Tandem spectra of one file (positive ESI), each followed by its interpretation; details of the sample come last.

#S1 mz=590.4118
87.044=0.16 = C4H7O2+
89.060=1.00 = C4H9O2+
101.060=0.18 = C5H9O2+
103.076=0.35 = C5H11O2+
133.086=0.52 = C6H13O3+
147.102=0.38 = C7H15O3+
161.118=0.06 = C8H17O3+
177.113=0.09 = C8H17O4+
191.128=0.10 = C9H19O4+
205.145=0.07 = C10H21O4+
ID: C27H60NO12+; most likely C27H56O12 as [M+NH4]+. No structure assigned. Likely class: Organooxygen compounds. Confidence 0.95. It comes off at 6.2 min.

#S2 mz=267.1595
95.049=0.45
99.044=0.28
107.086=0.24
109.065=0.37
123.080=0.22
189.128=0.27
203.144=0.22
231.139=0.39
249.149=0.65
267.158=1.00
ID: Unassigned. It comes off at 6.2 min.

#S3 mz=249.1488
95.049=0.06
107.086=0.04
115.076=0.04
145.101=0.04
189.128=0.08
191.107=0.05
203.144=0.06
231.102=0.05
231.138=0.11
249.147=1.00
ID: No confident match or formula. It comes off at 6.3 min.

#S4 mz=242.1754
81.070=0.24 = C6H9+ (C7H15NO3 lost)
95.086=0.34 = C7H11+ (C6H13NO3 lost)
133.101=0.19 = C10H13+ (C3H11NO3 lost)
161.133=1.00 = C12H17+ (CH7NO3 lost)
171.117=0.23 = C13H15+ (H9NO3 lost)
179.143=0.59 = C12H19O+ (CH5NO2 lost)
189.128=0.46 = C13H17O+ (2 H2O + NH3 lost)
207.138=0.42 = C13H19O2+ (H2O + NH3 lost)
225.149=0.22 = C13H21O3+ (NH3 lost)
242.175=0.43 = C13H24NO3+ precursor
ID: Ion formula C13H24NO3+; adduct and structure open. Confidence 0.99. It comes off at 6.5 min.

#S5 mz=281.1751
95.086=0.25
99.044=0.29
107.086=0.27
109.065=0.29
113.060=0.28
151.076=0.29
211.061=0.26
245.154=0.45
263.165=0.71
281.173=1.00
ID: No confident match or formula. It comes off at 6.6 min.

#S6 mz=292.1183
98.060=0.28 = C5H8NO+ (C10H10O4 lost)
100.076=0.61 = C5H10NO+ (C10H8O4 lost)
177.091=0.30 = C11H13O2+ (C4H5NO3 lost)
193.050=1.00 = C10H9O4+ (C5H9NO lost)
194.081=0.19 = C10H12NO3+ (C5H6O2 lost)
195.066=0.19 = C10H11O4+ (C5H7NO lost)
205.086=0.12 = C12H13O3+ (C3H5NO2 lost)
219.102=0.49 = C13H15O3+ (C2H3NO2 lost)
246.113=0.33 = C14H16NO3+ (CH2O2 lost)
292.122=0.21 = C15H18NO5+ precursor
ID: Ion formula C15H18NO5+; adduct and structure open. Confidence 0.99. It comes off at 6.6 min.

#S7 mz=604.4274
87.044=0.12 = C4H7O2+
89.060=0.94 = C4H9O2+
117.091=0.15 = C6H13O2+
131.071=0.05 = C6H11O3+
133.086=1.00 = C6H13O3+
175.134=0.05 = C9H19O3+
177.113=0.09 = C8H17O4+
221.139=0.06 = C10H21O5+
239.149=0.04 = C10H23O6+
297.192=0.05 = C13H29O7+
ID: C28H62NO12+; most likely C28H58O12 as [M+NH4]+. No structure assigned. Likely class: Organooxygen compounds. Confidence 0.92. It comes off at 6.9 min.
Possible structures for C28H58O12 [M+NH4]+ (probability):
  CC(CO)OCC(C)OCC(C)OCC(C)OCC(C)OCC(C)OCCOCCOCCOCCOCCO (in silico) (9%)
  CC(O)COC(C)COC(C)COC(C)COC(C)COC(C)COCCOCCOCCOCCOCCO (in silico) (4%)
  other (87%)

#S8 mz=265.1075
105.070=0.15 = C8H9+ (C6H8O5 lost)
191.070=0.34 = C11H11O3+ (C3H6O2 lost)
193.050=0.50 = C10H9O4+ (C4H8O lost)
195.065=0.38 = C10H11O4+ (C4H6O lost)
205.122=0.18
207.066=0.69 = C11H11O4+ (C3H6O lost)
211.061=0.45 = C10H11O5+ (C4H6 lost)
247.133=0.36
247.170=0.30
265.108=1.00 = C14H17O5+ precursor
ID: Ion formula C14H17O5+; adduct and structure open. Confidence 0.99. It comes off at 6.9 min.

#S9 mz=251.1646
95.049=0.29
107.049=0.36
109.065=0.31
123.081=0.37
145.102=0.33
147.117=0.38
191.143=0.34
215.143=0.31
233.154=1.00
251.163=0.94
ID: Not annotated. It comes off at 6.9 min.

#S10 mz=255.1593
81.070=0.20 = C6H9+ (C8H14O4 lost)
111.044=1.00 = C6H7O2+ (C8H16O2 lost)
119.086=0.31 = C9H11+ (C5H12O4 lost)
121.101=0.58 = C9H13+ (C5H10O4 lost)
157.101=0.24 = C12H13+ (C2H10O4 lost)
159.117=0.47 = C12H15+ (C2H8O4 lost)
179.107=0.13 = C11H15O2+ (C3H8O2 lost)
183.117=0.23
201.128=0.19 = C14H17O+ (3 H2O lost)
219.138=0.44 = C14H19O2+ (2 H2O lost)
ID: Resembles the [M+H]+ spectrum of 7-methylidene-10-oxo-4-propan-2-ylundec-5-enoic acid (C=C(C=CC(CCC(=O)O)C(C)C)CCC(C)=O, m/z 253.1798); the precursor differs by +O -CH2. (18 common, 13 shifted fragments) That gives C14H22O4 ([M+H]+). The formula is firmer than the structure. It comes off at 7.0 min.

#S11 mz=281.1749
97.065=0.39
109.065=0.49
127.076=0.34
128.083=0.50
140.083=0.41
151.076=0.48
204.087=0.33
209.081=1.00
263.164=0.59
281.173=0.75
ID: Unknown. It comes off at 7.0 min.

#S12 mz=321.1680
99.044=0.06 = C5H7O2+
101.060=0.05 = C5H9O2+
107.085=0.04 = C8H11+
109.065=0.05 = C7H9O+
145.101=0.08 = C11H13+ (C5H13NaO5 lost)
205.123=0.06 = C13H17O2+ (C3H9NaO3 lost)
223.133=0.06 = C13H19O3+ (C3H7NaO2 lost)
303.159=0.06
303.196=0.04
321.168=1.00 = C16H26NaO5+ precursor
ID: C16H26NaO5+; most likely C16H26O5 as [M+Na]+. No structure assigned. Confidence 0.90. It comes off at 7.1 min.

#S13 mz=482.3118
104.034=0.02
110.097=0.05 = C7H12N+
112.112=0.02
140.107=0.03
186.113=1.00 = C9H16NO3+
230.139=0.04 = C11H20NO4+
252.160=0.03
446.291=0.02
464.302=0.18 = C26H42NO6+ (H2O lost)
482.313=0.31 = C26H44NO7+ precursor
ID: Ion formula C26H44NO7+; adduct and structure open. Confidence 0.99. It comes off at 7.2 min.

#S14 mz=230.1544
119.086=0.07 = C9H11+ (C6H9NO lost)
133.065=0.08 = C9H9O+ (C6H11N lost)
145.101=0.23 = C11H13+ (C4H7NO lost)
147.117=0.32 = C11H15+ (C4H5NO lost)
171.117=0.11 = C13H15+ (C2H5NO lost)
177.128=0.10 = C12H17O+ (C3H3N lost)
189.128=1.00 = C13H17O+ (C2H3N lost)
195.138=0.30
212.237=0.09
230.155=0.83 = C15H20NO+ precursor
ID: Ion formula C15H20NO+; adduct and structure open. Confidence 0.98. It comes off at 7.2 min.

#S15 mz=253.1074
95.086=0.03 = C7H11+ (C6H6O5 lost)
147.044=0.03 = C9H7O2+ (C4H10O3 lost)
151.076=0.09 = C9H11O2+ (C4H6O3 lost)
165.055=0.12 = C9H9O3+ (C4H8O2 lost)
183.065=0.19 = C9H11O4+ (C4H6O lost)
193.086=0.14 = C11H13O3+ (C2H4O2 lost)
235.097=0.09 = C13H15O4+ (H2O lost)
235.133=0.04
235.170=0.03
253.107=1.00 = C13H17O5+ precursor
ID: Ion formula C13H17O5+; adduct and structure open. Confidence 0.95. It comes off at 7.3 min.

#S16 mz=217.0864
129.070=0.03 = C10H9+ (C3H4O3 lost)
143.086=0.06 = C11H11+ (C2H2O3 lost)
145.065=0.11 = C10H9O+ (C3H4O2 lost)
147.081=0.37 = C10H11O+ (C3H2O2 lost)
149.060=0.11 = C9H9O2+ (C4H4O lost)
157.065=0.27 = C11H9O+ (C2H4O2 lost)
171.081=0.40 = C12H11O+ (CH2O2 lost)
175.076=0.25 = C11H11O2+ (C2H2O lost)
199.076=0.63 = C13H11O2+ (H2O lost)
217.086=1.00 = C13H13O3+ precursor
ID: C13H13O3+; most likely C13H12O3 as [M+H]+. No structure assigned. Confidence 0.86. It comes off at 7.3 min.

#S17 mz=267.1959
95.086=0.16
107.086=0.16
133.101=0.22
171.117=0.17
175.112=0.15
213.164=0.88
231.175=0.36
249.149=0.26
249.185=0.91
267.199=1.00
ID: Not annotated. It comes off at 7.4 min.

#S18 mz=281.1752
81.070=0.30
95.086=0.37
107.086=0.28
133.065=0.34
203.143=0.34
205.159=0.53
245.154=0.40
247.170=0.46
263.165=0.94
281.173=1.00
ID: Unknown. It comes off at 7.5 min.

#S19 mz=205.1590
83.049=0.51 = C5H7O+ (C9H14 lost)
109.065=0.14 = C7H9O+ (C7H12 lost)
117.070=0.17 = C9H9+ (C5H12O lost)
131.086=0.21 = C10H11+ (C4H10O lost)
141.075=0.17
145.101=0.23 = C11H13+ (C3H8O lost)
149.096=0.41 = C10H13O+ (C4H8 lost)
159.117=0.18 = C12H15+ (C2H6O lost)
187.148=0.40 = C14H19+ (H2O lost)
205.159=1.00 = C14H21O+ precursor
ID: Ion formula C14H21O+; adduct and structure open. Confidence 1.00. It comes off at 7.5 min.

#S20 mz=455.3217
87.044=0.15 = C4H7O2+
89.060=1.00 = C4H9O2+
103.076=0.28 = C5H11O2+
115.112=0.25 = C7H15O+
117.091=0.12 = C6H13O2+
129.055=0.34 = C6H9O3+
130.058=0.12
133.086=0.48 = C6H13O3+
159.138=0.15 = C9H19O2+
177.113=0.17 = C8H17O4+
ID: C22H47O9+; most likely C22H46O9 as [M+H]+. No structure assigned. Likely class: Organooxygen compounds. Confidence 0.94. It comes off at 7.6 min.

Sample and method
Source given for the study: environmental samples
MS platform: Q Exactive
Material: aerosol filter extract
Data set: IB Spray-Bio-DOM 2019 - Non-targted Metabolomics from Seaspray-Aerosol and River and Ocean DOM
